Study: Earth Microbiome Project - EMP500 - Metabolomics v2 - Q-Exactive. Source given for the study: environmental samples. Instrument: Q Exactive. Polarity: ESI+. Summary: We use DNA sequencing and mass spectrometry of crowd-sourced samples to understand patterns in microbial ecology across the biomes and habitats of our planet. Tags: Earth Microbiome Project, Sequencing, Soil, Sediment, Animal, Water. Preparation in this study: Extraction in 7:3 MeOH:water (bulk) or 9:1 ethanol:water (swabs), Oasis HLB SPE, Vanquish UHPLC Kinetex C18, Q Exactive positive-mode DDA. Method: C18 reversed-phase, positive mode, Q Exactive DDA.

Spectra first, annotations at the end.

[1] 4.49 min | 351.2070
peakList = [(86.060, 9, "C4H8NO+"), (90.977, 12), (98.060, 41, "C5H8NO+"), (124.076, 37, "C7H10NO+"), (181.101, 46, "C14H13+"), (244.085, 7), (256.060, 7), (266.154, 60, "C18H20NO+ (loss of C4H7NO)"), (300.207, 8), (351.207, 100, "C22H27N2O2+ precursor")]
[2] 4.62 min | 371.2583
peakList = [(145.101, 11, "C11H13+"), (157.101, 13, "C12H13+"), (197.132, 15, "C15H17+"), (209.133, 11, "C16H17+"), (211.148, 14, "C16H19+"), (311.200, 11), (317.227, 13, "C24H29+ (loss of 3 H2O)"), (335.237, 63, "C24H31O+ (loss of 2 H2O)"), (353.248, 100, "C24H33O2+ (loss of H2O)"), (371.258, 71, "C24H35O3+ precursor")]
[3] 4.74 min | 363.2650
peakList = [(69.070, 3), (82.065, 3), (84.081, 100, "C5H10N+"), (90.977, 2), (95.085, 2), (226.157, 2), (234.185, 4, "C15H24NO+"), (317.259, 14, "C20H33N2O+ (loss of CH2O2)"), (324.865, 2), (363.264, 13, "C21H35N2O3+ precursor")]
[4] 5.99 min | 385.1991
peakList = [(52.956, 4), (99.994, 6), (141.016, 57, "C4H6NaO4+"), (152.034, 6), (367.188, 16, "C21H28NaO4+ (loss of H2O)"), (385.199, 100, "C21H30NaO5+ precursor")]
[5] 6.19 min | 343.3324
peakList = [(88.076, 3), (282.279, 100, "C18H36NO+ (loss of C2H7NO)"), (326.305, 12, "C20H40NO2+ (loss of NH3)"), (343.332, 21, "C20H43N2O2+ precursor")]
[6] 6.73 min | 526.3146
peakList = [(57.070, 13), (60.045, 9), (71.086, 11), (88.039, 47), (95.086, 9, "C7H11+"), (98.984, 8, "H4O4P+"), (106.050, 31, "C3H8NO3+"), (155.010, 32, "C3H8O5P+"), (341.305, 100, "C21H41O3+"), (354.299, 9)]
[7] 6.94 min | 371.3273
peakList = [(72.045, 4), (115.087, 100, "C5H11N2O+"), (116.071, 15, "C5H10NO2+"), (133.097, 7, "C5H13N2O2+"), (282.279, 59, "C18H36NO+ (loss of C3H7NO2)"), (310.311, 19, "C20H40NO+ (loss of CH3NO2)"), (343.333, 10, "C20H43N2O2+ (loss of CO)"), (353.317, 12, "C21H41N2O2+ (loss of H2O)")]

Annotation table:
1 (351.2070): Tentative composition C22H27N2O2+.
2 (371.2583): Level 3: related to the [M+H]+ ion of 9-acetyl-17-hydroxy-10,14-dimethyl-20-oxahexacyclo[11.9.0.0<2,10>.0<4,9>.0<14, 19>.0<19,21>]docosane, CC(=O)C12CCCCC1CC1C3CC4OC45CC(O)CCC5(C)C3CCC12C, with -CH4 (-16.0313 Da). Formula C24H34O3, [M+H]+. The formula is firmer than the structure.
3 (363.2650): Ion formula C21H35N2O3+; adduct and structure open.
4 (385.1991): Ion formula C21H30NaO5+; adduct and structure open.
5 (343.3324): Likely formula C20H42N2O2 ([M+H]+, ion C20H43N2O2+).
Chance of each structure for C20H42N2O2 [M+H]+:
- N-[2-(2-hydroxyethylamino)ethyl]hexadecanamide, CCCCCCCCCCCCCCCC(=O)NCCNCCO, p=0.16
- CCCCCCCCCCCCCCCC(=O)N(CCN)CCO (in silico), p=0.06
- none of these, p=0.78
6 (526.3146): C24H48NO9P, [M+H]+: LPS 18:0 or an isomer (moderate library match).
7 (371.3273): Ion formula C21H43N2O3+; adduct and structure open. Estimated probability 1.00.
